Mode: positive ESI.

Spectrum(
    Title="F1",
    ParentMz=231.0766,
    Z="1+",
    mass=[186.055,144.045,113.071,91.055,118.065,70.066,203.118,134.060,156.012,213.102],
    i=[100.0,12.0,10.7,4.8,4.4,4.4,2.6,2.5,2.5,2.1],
    label=["C11H8NO2+ (CH3NO lost)","C9H6NO+ (C3H5NO2 lost)","","C7H7+","C8H8N+","","","","",""]
)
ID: Ion C12H11N2O3+, likely [M+H]+ of C12H10N2O3; structure open. (p = 0.72). RT = 104 s

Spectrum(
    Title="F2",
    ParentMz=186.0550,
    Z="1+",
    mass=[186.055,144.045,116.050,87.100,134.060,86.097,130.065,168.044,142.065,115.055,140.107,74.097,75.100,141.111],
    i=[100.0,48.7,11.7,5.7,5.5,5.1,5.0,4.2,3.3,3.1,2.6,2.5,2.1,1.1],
    label=["precursor","C9H6NO+ (C2H2O lost)","C8H6N+ (C3H2O2 lost)","","","","C9H8N+ (C2O2 lost)","C11H6NO+ (H2O lost)","C10H8N+ (CO2 lost)","C9H7+ (C2HNO2 lost)","","","",""]
)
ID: Ion formula C11H8NO2+; adduct and structure open. (p = 1.00). RT = 104 s

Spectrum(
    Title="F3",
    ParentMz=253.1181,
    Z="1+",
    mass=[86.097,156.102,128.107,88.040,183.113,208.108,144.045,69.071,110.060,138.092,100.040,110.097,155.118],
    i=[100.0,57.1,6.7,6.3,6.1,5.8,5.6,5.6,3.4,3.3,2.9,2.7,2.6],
    label=["C5H12N+","C8H14NO2+ (C4H3NO2 lost)","C7H14NO+","C3H6NO2+","C9H15N2O2+ (C3H2O2 lost)","","C9H6NO+","C5H9+","","","","",""]
)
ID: Ion formula C12H17N2O4+; adduct and structure open. (p = 0.98). RT = 104 s

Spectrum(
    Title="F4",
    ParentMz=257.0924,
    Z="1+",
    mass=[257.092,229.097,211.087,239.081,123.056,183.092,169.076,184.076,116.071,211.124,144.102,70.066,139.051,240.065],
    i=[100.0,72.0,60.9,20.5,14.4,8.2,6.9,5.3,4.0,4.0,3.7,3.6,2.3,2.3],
    label=["precursor","C13H13N2O2+ (CO lost)","C13H11N2O+ (CH2O2 lost)","C14H11N2O2+ (H2O lost)","C6H7N2O+","C12H11N2+ (C2H2O3 lost)","C11H9N2+ (C3H4O3 lost)","C12H10NO+ (C2H3NO2 lost)","","","","C4H8N+","",""]
)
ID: Ion formula C14H13N2O3+; adduct and structure open. (p = 1.00). RT = 105 s

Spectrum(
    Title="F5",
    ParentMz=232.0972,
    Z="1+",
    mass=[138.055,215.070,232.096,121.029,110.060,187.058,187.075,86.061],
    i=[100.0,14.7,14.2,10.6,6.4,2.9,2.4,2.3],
    label=["C7H8NO2+ (C6H6O lost)","C13H11O3+ (NH3 lost)","precursor","C7H5O2+","C6H8NO+","","",""]
)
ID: Ion formula C13H14NO3+; adduct and structure open. (p = 0.99). RT = 105 s

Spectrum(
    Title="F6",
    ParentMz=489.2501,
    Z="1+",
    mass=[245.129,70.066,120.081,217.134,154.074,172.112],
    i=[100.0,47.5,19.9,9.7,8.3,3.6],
    label=["C14H17N2O2+","C4H8N+","C8H10N+","C13H17N2O+","",""]
)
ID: Ion formula C28H33N4O4+; adduct and structure open. Likely class: Carboxylic acids and derivatives. (p = 1.00). RT = 106 s

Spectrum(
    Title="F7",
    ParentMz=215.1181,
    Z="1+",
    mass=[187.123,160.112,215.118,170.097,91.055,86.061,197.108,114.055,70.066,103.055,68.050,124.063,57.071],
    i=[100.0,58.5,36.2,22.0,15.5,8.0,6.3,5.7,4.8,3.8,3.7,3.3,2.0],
    label=["C12H15N2+ (CO lost)","C11H14N+ (C2HNO lost)","precursor","C12H12N+ (CH3NO lost)","C7H7+","C4H8NO+","C13H13N2+ (H2O lost)","","C4H8N+","","","",""]
)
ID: Ion formula C13H15N2O+; adduct and structure open. (p = 0.97). RT = 107 s

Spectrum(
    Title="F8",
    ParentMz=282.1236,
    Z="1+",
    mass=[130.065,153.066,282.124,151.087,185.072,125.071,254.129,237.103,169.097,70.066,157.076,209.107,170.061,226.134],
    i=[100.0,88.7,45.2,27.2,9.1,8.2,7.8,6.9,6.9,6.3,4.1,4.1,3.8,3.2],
    label=["C9H8N+","C7H9N2O2+","precursor","C8H11N2O+","C11H9N2O+ (C5H7NO lost)","C6H9N2O+","C15H16N3O+ (CO lost)","C15H13N2O+ (CH3NO lost)","","C4H8N+","C10H9N2+","","",""]
)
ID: Ion C16H16N3O2+, likely [M+H]+ of C16H15N3O2; structure open. (p = 0.93). RT = 108 s.
Chance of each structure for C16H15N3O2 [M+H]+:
- O=C1NC(=Cc2c[nH]c3ccccc23)C(=O)N2CCCC12: 0.43
- not listed: 0.57

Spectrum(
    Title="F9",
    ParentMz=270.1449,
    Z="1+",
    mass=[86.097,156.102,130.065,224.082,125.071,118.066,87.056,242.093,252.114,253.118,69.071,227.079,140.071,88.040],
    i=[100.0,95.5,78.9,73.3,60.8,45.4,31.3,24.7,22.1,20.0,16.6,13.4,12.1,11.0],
    label=["C5H12N+","C8H14NO2+","C9H8N+","","C6H9N2O+","C8H8N+","C3H7N2O+","","","C12H17N2O4+ (NH3 lost)","C5H9+","","C7H10NO2+","C3H6NO2+"]
)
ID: Ion formula C12H20N3O4+; adduct and structure open. Another ion of the same compound would help confirm this. (p = 0.91). RT = 108 s

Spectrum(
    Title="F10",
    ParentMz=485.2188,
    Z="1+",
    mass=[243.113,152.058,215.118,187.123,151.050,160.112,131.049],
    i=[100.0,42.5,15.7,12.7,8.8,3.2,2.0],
    label=["C14H15N2O2+","C7H8N2O2+•","C13H15N2O+","C12H15N2+","C7H7N2O2+","",""]
)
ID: Ion formula C28H29N4O4+; adduct and structure open. (p = 0.92). RT = 109 s

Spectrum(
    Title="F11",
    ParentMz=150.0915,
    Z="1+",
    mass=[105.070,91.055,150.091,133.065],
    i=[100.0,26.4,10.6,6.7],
    label=["C8H9+ (CH3NO lost)","C7H7+ (C2H5NO lost)","precursor","C9H9O+ (NH3 lost)"]
)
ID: Ion formula C9H12NO+; adduct and structure open. (p = 1.00). RT = 111 s

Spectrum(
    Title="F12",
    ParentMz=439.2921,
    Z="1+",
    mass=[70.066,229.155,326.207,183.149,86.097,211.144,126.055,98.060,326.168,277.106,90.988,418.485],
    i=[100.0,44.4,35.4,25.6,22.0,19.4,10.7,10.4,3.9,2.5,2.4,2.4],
    label=["C4H8N+","C11H21N2O3+","","C10H19N2O+","C5H12N+","C11H19N2O2+","C6H8NO2+","C5H8NO+","","","",""]
)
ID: Ion C22H39N4O5+, likely [M+H]+ of C22H38N4O5; structure open. Likely class: Polypeptides. (p = 1.00). RT = 111 s.
Chance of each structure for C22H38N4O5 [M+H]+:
- CC(C)CC(N)C(=O)N1CCCC1C(=O)N1CCCC1C(=O)NC(CC(C)C)C(=O)O: 0.04
- CCC(C)C(NC(=O)C1CCCN1C(=O)C1CCCN1C(=O)C(N)CC(C)C)C(=O)O (in silico): 0.04
- CCC(C)C(N)C(=O)N1CCCC1C(=O)N1CCCC1C(=O)NC(C(=O)O)C(C)CC (in silico): 0.03
- CCC(C)C(N)C(=O)N1CCCC1C(=O)N1CCCC1C(=O)NC(CC(C)C)C(=O)O (in silico): 0.03
- not listed: 0.86

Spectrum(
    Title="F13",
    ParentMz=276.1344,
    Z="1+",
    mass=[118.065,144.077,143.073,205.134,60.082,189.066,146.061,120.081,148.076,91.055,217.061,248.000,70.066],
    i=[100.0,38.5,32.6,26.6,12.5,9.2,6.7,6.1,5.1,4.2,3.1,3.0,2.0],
    label=["C8H8N+","C5H10N3O2+","C10H9N+•","C12H17N2O+ (C2HNO2 lost)","C3H10N+","C10H9N2O2+ (C4H9NO lost)","C9H8NO+","C8H10N+","C9H10NO+","C7H7+","","",""]
)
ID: Ion formula C14H18N3O3+; adduct and structure open. Another ion of the same compound would help confirm this. (p = 0.90). RT = 112 s

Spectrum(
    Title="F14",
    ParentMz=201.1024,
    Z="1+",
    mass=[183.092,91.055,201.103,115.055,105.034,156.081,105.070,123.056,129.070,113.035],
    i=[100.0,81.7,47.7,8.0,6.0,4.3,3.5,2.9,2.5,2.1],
    label=["C12H11N2+ (H2O lost)","C7H7+","precursor","C9H7+ (C3H6N2O lost)","C7H5O+ (C5H8N2 lost)","C11H10N+ (CH3NO lost)","","","",""]
)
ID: Ion C12H13N2O+, likely [M+H]+ of C12H12N2O; structure open. (p = 0.96). RT = 112 s.
Chance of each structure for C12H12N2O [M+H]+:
- 1-(1H-imidazol-5-yl)-3-phenylpropan-1-one, O=C(CCc1ccccc1)c1cnc[nH]1: 0.18
- not listed: 0.82

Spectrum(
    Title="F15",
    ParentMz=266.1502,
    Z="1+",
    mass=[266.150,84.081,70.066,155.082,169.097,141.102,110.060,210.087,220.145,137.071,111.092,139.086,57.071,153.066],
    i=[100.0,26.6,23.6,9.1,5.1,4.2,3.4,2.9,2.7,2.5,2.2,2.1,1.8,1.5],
    label=["precursor","C5H10N+","C4H8N+","C7H11N2O2+","C8H13N2O2+ (C5H7NO lost)","C7H13N2O+","C6H8NO+","C9H12N3O3+ (C4H8 lost)","C12H18N3O+ (CH2O2 lost)","C7H9N2O+","C6H11N2+","C7H11N2O+","C4H9+","C7H9N2O2+"]
)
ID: Ion formula C13H20N3O3+; adduct and structure open. (p = 0.98). RT = 113 s

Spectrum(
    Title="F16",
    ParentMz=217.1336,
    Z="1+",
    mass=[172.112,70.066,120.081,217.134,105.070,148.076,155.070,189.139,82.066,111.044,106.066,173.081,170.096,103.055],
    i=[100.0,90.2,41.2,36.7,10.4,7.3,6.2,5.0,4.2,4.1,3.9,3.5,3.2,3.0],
    label=["C12H14N+ (CH3NO lost)","C4H8N+","C8H10N+ (C5H7NO lost)","precursor","C8H9+","C9H10NO+ (C4H7N lost)","","C12H17N2+ (CO lost)","C5H8N+","","","","",""]
)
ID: Ion formula C13H17N2O+; adduct and structure open. Possibly formed in the source. (p = 1.00). RT = 114 s

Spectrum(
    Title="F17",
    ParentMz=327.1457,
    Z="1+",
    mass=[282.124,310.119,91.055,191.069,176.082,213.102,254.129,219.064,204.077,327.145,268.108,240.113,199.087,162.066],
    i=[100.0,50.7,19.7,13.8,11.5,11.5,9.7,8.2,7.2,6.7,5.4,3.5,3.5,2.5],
    label=["C16H16N3O2+ (CH3NO lost)","C17H16N3O3+ (NH3 lost)","C7H7+","C9H9N3O2+•","C9H10N3O+","C13H13N2O+","C15H16N3O+ (C2H3NO2 lost)","","C10H10N3O2+","precursor","C15H14N3O2+ (C2H5NO lost)","","",""]
)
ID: Ion C17H19N4O3+, likely [M+H]+ of C17H18N4O3; structure open. (p = 0.98). RT = 114 s

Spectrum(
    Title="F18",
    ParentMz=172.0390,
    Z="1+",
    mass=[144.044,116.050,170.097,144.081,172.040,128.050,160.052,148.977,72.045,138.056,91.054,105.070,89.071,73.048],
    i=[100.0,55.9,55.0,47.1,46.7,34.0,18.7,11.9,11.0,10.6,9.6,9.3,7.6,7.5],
    label=["C9H6NO+ (CO lost)","C8H6N+ (C2O2 lost)","","","precursor","C9H6N+ (CO2 lost)","","","","","","","",""]
)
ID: Ion formula C10H6NO2+; adduct and structure open. (p = 0.98). RT = 117 s

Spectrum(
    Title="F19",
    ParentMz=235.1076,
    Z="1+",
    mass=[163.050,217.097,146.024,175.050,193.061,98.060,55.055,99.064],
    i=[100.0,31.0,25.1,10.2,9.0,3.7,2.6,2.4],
    label=["C8H7N2O2+ (C4H8O lost)","C12H13N2O2+ (H2O lost)","","C9H7N2O2+ (C3H8O lost)","C9H9N2O3+ (C3H6 lost)","","",""]
)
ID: Ion C12H15N2O3+, likely [M+H]+ of C12H14N2O3; structure open. (p = 0.98). RT = 117 s.
Chance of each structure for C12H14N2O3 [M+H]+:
- 3-(3-hydroxy-2-methylpropyl)-1H-quinazoline-2,4-dione, CC(CO)Cn1c(=O)[nH]c2ccccc2c1=O: 0.13
- not listed: 0.87

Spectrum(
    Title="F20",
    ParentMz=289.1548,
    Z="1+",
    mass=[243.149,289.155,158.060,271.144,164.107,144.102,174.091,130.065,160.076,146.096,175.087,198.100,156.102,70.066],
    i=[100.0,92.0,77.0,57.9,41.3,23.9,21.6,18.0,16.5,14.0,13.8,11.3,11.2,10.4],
    label=["C15H19N2O+ (CH2O2 lost)","precursor","C10H8NO+","C16H19N2O2+ (H2O lost)","C10H14NO+","C7H14NO2+","C11H12NO+","C9H8N+","C10H10NO+","C10H12N+","C10H11N2O+","C9H14N2O3+•","C8H14NO2+","C4H8N+"]
)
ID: Ion C16H21N2O3+, likely [M+H]+ of C16H20N2O3; structure open. (p = 0.92). RT = 118 s

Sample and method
Sample origin: Bacillus subtilis
Treatment: asulam
Dataset: ChemProp2-Xenobiotic Metabolism
